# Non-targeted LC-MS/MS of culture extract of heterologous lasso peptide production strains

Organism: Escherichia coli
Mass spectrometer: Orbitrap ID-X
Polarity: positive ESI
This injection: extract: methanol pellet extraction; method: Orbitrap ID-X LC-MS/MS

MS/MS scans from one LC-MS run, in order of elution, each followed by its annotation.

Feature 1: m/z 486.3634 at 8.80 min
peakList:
- [89.0595, 100, "C4H9O2+"]
- [133.0859, 57]
- [71.0853, 14, "C5H11+"]
- [101.0595, 11, "C5H9O2+"]
- [87.0439, 10, "C4H7O2+"]
- [357.2127, 10, "C15H33O9+ (C8H19N lost)"]
- [177.1119, 9, "C8H17O4+"]
- [283.1759, 6]
- [469.3377, 5, "C23H49O9+ (NH3 lost)"]
- [119.0701, 5, "C5H11O3+"]
Annotation?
Ion C23H52NO9+, likely [M+NH4]+ of C23H48O9; structure open. Likely class: Glycerolipids. Confidence 0.94.
Possible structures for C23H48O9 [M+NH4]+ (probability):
- CCCCC(CC)COCC(O)COCCOCCOCCOCCOCCOCCO (in silico): 16%
- CCCCCCCCOCC(O)COCCOCCOCCOCCOCCOCCO (in silico): 4%
- something else: 80%

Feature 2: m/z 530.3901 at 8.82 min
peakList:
- [89.0596, 100, "C4H9O2+"]
- [133.0860, 61]
- [71.0855, 14, "C5H11+"]
- [87.0439, 10, "C4H7O2+"]
- [101.0597, 10, "C5H9O2+"]
- [513.3644, 9, "C25H53O10+ (NH3 lost)"]
- [177.1118, 8, "C8H17O4+"]
- [119.0703, 7, "C5H11O3+"]
- [327.2014, 7, "C14H31O8+"]
- [221.1395, 6]
- [283.1771, 6]
- [75.0440, 6, "C3H7O2+"]
- [98.0979, 4]
Identity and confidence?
Ion C25H56NO10+, likely [M+NH4]+ of C25H52O10; structure open. Likely class: Glycerolipids. Confidence 0.97.
Possible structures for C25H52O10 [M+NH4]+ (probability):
- CCCCCCCCOCC(O)COCCOCCOCCOCCOCCOCCOCCO (in silico): 6%
- CCCCC(CC)COCC(O)COCCOCCOCCOCCOCCOCCOCCO (in silico): 4%
- something else: 90%

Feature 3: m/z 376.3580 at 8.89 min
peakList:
- [91.0538, 100, "C7H7+"]
- [376.3580, 51, "precursor"]
- [284.2950, 33, "C18H38NO+ (C7H8 lost)"]
- [302.1867, 15]
- [293.1863, 11]
- [209.1282, 11]
- [292.2030, 8]
Annotation?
Ion formula C25H46NO+; adduct and structure open. Likely class: Benzene and substituted derivatives. Confidence 1.00.
Possible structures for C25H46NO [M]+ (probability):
- benzyl-(2-hydroxyhexadecyl)-dimethylazanium, CCCCCCCCCCCCCCC(O)C[N+](C)(C)Cc1ccccc1: 12%
- C[N+](C)(CCCCCCCCCCCCCCCCO)Cc1ccccc1 (in silico): 9%
- something else: 79%

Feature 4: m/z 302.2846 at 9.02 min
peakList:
- [91.0540, 100, "C7H7+"]
- [58.0650, 39, "C3H8N+"]
- [210.2219, 19, "C14H28N+ (C7H8 lost)"]
- [302.2854, 17, "precursor"]
- [113.8696, 4]
Best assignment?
Ion formula C21H36N+; adduct and structure open. Likely class: Benzene and substituted derivatives. Confidence 1.00.

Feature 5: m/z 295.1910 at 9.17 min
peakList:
- [85.0282, 100, "C4H5O2+"]
- [57.0698, 69, "C4H9+"]
- [101.0231, 57, "C4H5O3+ (C13H22O lost)"]
- [133.0648, 54, "C9H9O+ (C8H18O3 lost)"]
- [221.1177, 45, "C13H17O3+ (C4H10O lost)"]
- [175.1120, 35, "C12H15O+ (C5H12O3 lost)"]
- [139.1118, 31, "C9H15O+ (C8H12O3 lost)"]
- [193.1225, 26, "C12H17O2+ (C5H10O2 lost)"]
- [133.1012, 19]
- [57.0334, 19, "C3H5O+"]
- [73.0282, 17, "C3H5O2+"]
- [83.0853, 16, "C6H11+"]
- [137.0598, 16, "C8H9O2+ (C9H18O2 lost)"]
- [165.0549, 15, "C9H9O3+ (C8H18O lost)"]
Identity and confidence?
Ion formula C17H27O4+; adduct and structure open. Confidence 0.99.

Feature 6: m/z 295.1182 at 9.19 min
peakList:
- [133.0648, 100, "C9H9O+ (C6H10O5 lost)"]
- [85.0282, 21, "C4H5O2+"]
- [57.0698, 13, "C4H9+"]
- [101.0232, 12, "C4H5O3+ (C11H14O3 lost)"]
- [221.1178, 9, "C13H17O3+ (C2H2O3 lost)"]
- [97.0282, 8, "C5H5O2+ (C10H14O4 lost)"]
- [175.1120, 7, "C12H15O+ (C3H4O5 lost)"]
- [105.0698, 6, "C8H9+ (C7H10O6 lost)"]
- [123.0804, 5, "C8H11O+ (C7H8O5 lost)"]
- [139.1117, 5, "C9H15O+ (C6H4O5 lost)"]
- [107.0853, 5, "C8H11+ (C7H8O6 lost)"]
- [193.1228, 5, "C12H17O2+ (C3H2O4 lost)"]
- [133.1012, 4]
Best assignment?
Ion formula C15H19O6+; adduct and structure open. Possibly formed in the source. Confidence 0.99.

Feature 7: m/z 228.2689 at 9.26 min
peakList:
- [57.0696, 100, "C4H9+ (C11H25N lost)"]
- [228.2685, 89, "precursor"]
- [71.0852, 24, "C5H11+ (C10H23N lost)"]
- [85.1007, 8, "C6H13+ (C9H21N lost)"]
What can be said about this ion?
Ion formula C15H34N+; adduct and structure open. Confidence 1.00.

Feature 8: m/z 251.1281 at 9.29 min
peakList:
- [57.0698, 100, "C4H9+ (C10H10O4 lost)"]
- [81.0697, 29, "C6H9+ (C8H10O4 lost)"]
- [177.1277, 21, "C12H17O+ (C2H2O3 lost)"]
- [97.0646, 16, "C6H9O+ (C8H10O3 lost)"]
- [69.0697, 13, "C5H9+ (C9H10O4 lost)"]
- [149.0598, 9, "C9H9O2+ (C5H10O2 lost)"]
- [68.9969, 8, "C3HO2+ (C11H18O2 lost)"]
- [159.1169, 8, "C12H15+ (C2H4O4 lost)"]
- [195.0654, 6, "C10H11O4+ (C4H8 lost)"]
- [135.0440, 4, "C8H7O2+ (C6H12O2 lost)"]
- [251.1288, 4, "precursor"]
- [205.1230, 4, "C13H17O2+ (CH2O2 lost)"]
Annotation?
Ion C14H19O4+, likely [M+H]+ of C14H18O4; structure open. Confidence 0.99.
Possible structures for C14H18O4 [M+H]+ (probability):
- 3,6-ditert-butylfuro[3,2-b]furan-2,5-dione, CC(C)(C)C1=C2OC(=O)C(C(C)(C)C)=C2OC1=O: 10%
- 1,4-ditert-butylfuro[3,4-c]furan-3,6-dione, CC(C)(C)C1=C2C(=O)OC(C(C)(C)C)=C2C(=O)O1: 7%
- C=CC1(C)COC(=O)C12OC(C(C)CC)=CC2=O: 6%
- something else: 77%

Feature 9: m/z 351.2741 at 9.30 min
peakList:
- [89.0596, 100, "C4H9O2+"]
- [133.0860, 35]
- [71.0854, 17, "C5H11+"]
- [239.1498, 8]
What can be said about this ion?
Ion C18H39O6+, likely [M+H]+ of C18H38O6; structure open. Likely class: Organooxygen compounds. Confidence 0.99.
Possible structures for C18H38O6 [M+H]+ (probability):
- 3,6,9,12,15-Pentaoxatricosan-1-ol, CCCCCCCCOCCOCCOCCOCCOCCO: 50%
- CCCCCC(CC)OCCOCCOCCOCCOCCO: 4%
- something else: 46%

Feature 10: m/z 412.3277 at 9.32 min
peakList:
- [89.0593, 100, "C4H9O2+"]
- [133.0855, 46]
- [283.1752, 22, "C12H27O7+ (C8H19N lost)"]
- [71.0852, 16, "C5H11+"]
- [177.1118, 9, "C8H17O4+"]
What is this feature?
Ion C20H46NO7+, likely [M+NH4]+ of C20H42O7; structure open. Likely class: Organooxygen compounds. Confidence 0.97.
Possible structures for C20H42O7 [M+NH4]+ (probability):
- CCCCCCCCOCCOCCOCCOCCOCCOCCO: 47%
- CCCCC(CC)COCCOCCOCCOCCOCCOCCO: 4%
- something else: 49%

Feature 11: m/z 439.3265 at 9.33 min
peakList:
- [89.0595, 100, "C4H9O2+"]
- [133.0859, 41]
- [71.0853, 18, "C5H11+"]
- [298.2472, 12]
- [177.1125, 8, "C8H17O4+"]
What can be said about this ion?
Ion formula C22H47O8+; adduct and structure open. Likely class: Organooxygen compounds. Confidence 0.95.
Possible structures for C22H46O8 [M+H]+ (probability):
- CCCCCCCCOCCOCCOCCOCCOCCOCCOCCO: 13%
- something else: 87%

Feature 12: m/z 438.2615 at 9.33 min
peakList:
- [297.2428, 100, "C18H33O3+ (C2H8NO4P lost)"]
- [89.0593, 44, "C4H9O2+"]
- [133.0856, 25]
- [239.1489, 22]
- [183.1740, 16, "C12H23O+"]
- [266.2481, 10, "C17H32NO+ (C3H9O6P lost)"]
- [69.0694, 8, "C5H9+"]
- [155.0098, 8, "C3H8O5P+"]
- [81.0694, 7, "C6H9+"]
- [109.1009, 7, "C8H13+"]
- [195.1233, 5]
- [67.0539, 5, "C5H7+"]
- [83.0854, 5, "C6H11+"]
- [95.0852, 4, "C7H11+"]
Which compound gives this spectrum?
[M+H]+ of LPE 15:1, C20H40NO7P (rule-based lipid annotation).

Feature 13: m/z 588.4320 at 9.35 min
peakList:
- [89.0601, 100, "C4H9O2+"]
- [133.0867, 50]
- [177.1134, 12]
- [87.0445, 9, "C4H7O2+"]
- [117.0917, 6, "C6H13O2+"]
- [459.2840, 4]
- [571.4122, 4]
Which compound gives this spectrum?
Ion C28H62NO11+, likely [M+NH4]+ of C28H58O11; structure open. Likely class: Organooxygen compounds. Confidence 0.96.
Possible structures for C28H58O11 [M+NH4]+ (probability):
- CCCCCCCCOCCOCCOCCOCCOCCOCCOCCOCCOCCOCCO: 35%
- CCCCC(CC)COCCOCCOCCOCCOCCOCCOCCOCCOCCOCCO: 7%
- something else: 58%

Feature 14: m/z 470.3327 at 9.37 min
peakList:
- [103.0388, 100, "C4H7O3+"]
- [89.0595, 64, "C4H9O2+"]
- [133.0859, 37]
- [87.0439, 27, "C4H7O2+"]
- [71.0853, 21, "C5H11+"]
- [117.0544, 12, "C5H9O3+"]
- [341.1820, 12]
- [103.0751, 12, "C5H11O2+"]
- [147.0654, 10, "C6H11O4+"]
- [131.0703, 9, "C6H11O3+"]
- [177.1117, 7, "C8H17O4+"]
- [235.1182, 7, "C10H19O6+"]
- [209.1384, 6, "C9H21O5+"]
- [329.2683, 6, "C19H37O4+ (C3H11NO5 lost)"]
Identity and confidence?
Ion C22H48NO9+, likely [M+NH4]+ of C22H44O9; structure open. Likely class: Carboxylic acids and derivatives. Confidence 0.99.

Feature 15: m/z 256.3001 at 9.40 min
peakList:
- [256.3007, 100, "precursor"]
- [60.0806, 68, "C3H10N+ (C14H28 lost)"]
- [57.0698, 25, "C4H9+ (C13H29N lost)"]
- [88.0755, 7]
- [58.0650, 5, "C3H8N+ (C14H30 lost)"]
- [71.0852, 5, "C5H11+ (C12H27N lost)"]
What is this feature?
Trimethyltetradecylammonium, CCCCCCCCCCCCCC[N+](C)(C)C or a close isomer (C17H38N, [M]+). Likely class: Organonitrogen compounds. Confidence 0.94.
Possible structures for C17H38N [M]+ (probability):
- Trimethyltetradecylammonium, CCCCCCCCCCCCCC[N+](C)(C)C: 94%
- something else: 6%

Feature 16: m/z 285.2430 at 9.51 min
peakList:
- [57.0698, 100, "C4H9+"]
- [116.9719, 42]
- [115.9641, 42]
- [98.9613, 42]
- [233.9008, 36]
- [95.0854, 32, "C7H11+ (C10H22O3 lost)"]
- [71.0855, 25, "C5H11+"]
- [285.2436, 23, "precursor"]
- [69.0697, 23, "C5H9+"]
- [81.0697, 20, "C6H9+"]
- [57.0334, 19, "C3H5O+"]
- [67.0541, 19, "C5H7+"]
- [210.8843, 16]
- [85.1011, 15, "C6H13+"]
What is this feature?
Ion formula C17H33O3+; adduct and structure open. Confidence 0.99.

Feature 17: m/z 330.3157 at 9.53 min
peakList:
- [91.0540, 100, "C7H7+"]
- [330.3155, 31, "precursor"]
- [238.2530, 22, "C16H32N+ (C7H8 lost)"]
Identity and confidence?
Ion formula C23H40N+; adduct and structure open. Confidence 1.00.

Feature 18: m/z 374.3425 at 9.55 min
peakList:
- [239.2369, 100, "C16H31O+ (C9H13N lost)"]
- [91.0540, 74, "C7H7+"]
- [374.3418, 37, "precursor"]
- [95.0854, 14, "C7H11+"]
- [282.2793, 13, "C18H36NO+ (C7H8 lost)"]
- [84.0805, 12, "C5H10N+"]
- [136.1115, 8, "C9H14N+"]
- [109.1010, 7, "C8H13+"]
- [71.0855, 7, "C5H11+"]
- [81.0698, 6, "C6H9+"]
- [97.1011, 5, "C7H13+"]
- [67.0541, 5, "C5H7+"]
- [85.0646, 5, "C5H9O+"]
- [317.0191, 4]
What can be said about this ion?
Ion C25H44NO+, likely [M]+ of C25H44NO; structure open. Confidence 0.89.
Possible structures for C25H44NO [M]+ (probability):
- CCCCCCCCCCCC(=O)CCCC[N+](C)(C)Cc1ccccc1 (in silico): 15%
- CCCCCCCCCCCCC(=O)CCC[N+](C)(C)Cc1ccccc1 (in silico): 6%
- something else: 79%

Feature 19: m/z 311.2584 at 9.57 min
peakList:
- [69.0697, 100, "C5H9+"]
- [81.0697, 78, "C6H9+"]
- [83.0853, 60, "C6H11+"]
- [67.0541, 60, "C5H7+"]
- [95.0854, 55, "C7H11+"]
- [121.1011, 41, "C9H13+ (C10H22O3 lost)"]
- [93.0697, 35, "C7H9+"]
- [135.1167, 32, "C10H15+ (C9H20O3 lost)"]
- [97.1010, 31, "C7H13+"]
- [79.0541, 30, "C6H7+"]
- [107.0854, 28, "C8H11+"]
- [311.2599, 22, "precursor"]
- [109.1011, 21, "C8H13+"]
- [97.0647, 12, "C6H9O+"]
Which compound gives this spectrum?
Ion formula C19H35O3+; adduct and structure open. Confidence 1.00.

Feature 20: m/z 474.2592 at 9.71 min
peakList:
- [431.2167, 100, "C19H37NaO7P+ (C2H5N lost)"]
- [311.2583, 71, "C19H35O3+ (C2H7NNaO4P lost)"]
- [195.0028, 27, "C3H9NaO6P+"]
- [413.2065, 25, "C19H35NaO6P+ (C2H7NO lost)"]
- [120.9660, 24]
- [474.2581, 17, "precursor"]
- [145.9976, 11, "C2H6NNaO3P+"]
- [176.9924, 10, "C3H7NaO5P+"]
- [351.2502, 9, "C19H36NaO4+ (C2H6NO3P lost)"]
- [164.0083, 7, "C2H8NNaO4P+"]
- [333.2395, 5, "C19H34NaO3+ (C2H8NO4P lost)"]
What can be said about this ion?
Ion formula C21H42NNaO7P+; adduct and structure open. Likely class: Glycerophospholipids. Confidence 1.00.
